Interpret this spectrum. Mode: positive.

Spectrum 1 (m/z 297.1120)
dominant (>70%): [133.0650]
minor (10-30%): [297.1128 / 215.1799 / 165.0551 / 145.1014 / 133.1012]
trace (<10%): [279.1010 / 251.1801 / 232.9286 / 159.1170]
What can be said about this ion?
Ion formula probably C18H17O4+. (p = 0.78). RT 217 s.
Assigned peaks: m/z 133.0650 C9H9O+; m/z 133.1012 C10H13+; m/z 145.1014 C11H13+; m/z 165.0551 C9H9O3+; m/z 279.1010 C18H15O3+ (H2O lost); m/z 297.1128 C18H17O4+ precursor

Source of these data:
Species: Rattus norvegicus
MS platform: Q Exactive
Preparation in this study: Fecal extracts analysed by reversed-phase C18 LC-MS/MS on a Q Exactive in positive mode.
Setting: chronic disruption of rhythms
Material: feces
Treatment: control diet
Project: ONR Primary - Rat - fecal
Tags: ONR, Stool, metabolomics, sleep, GNPS
MassIVE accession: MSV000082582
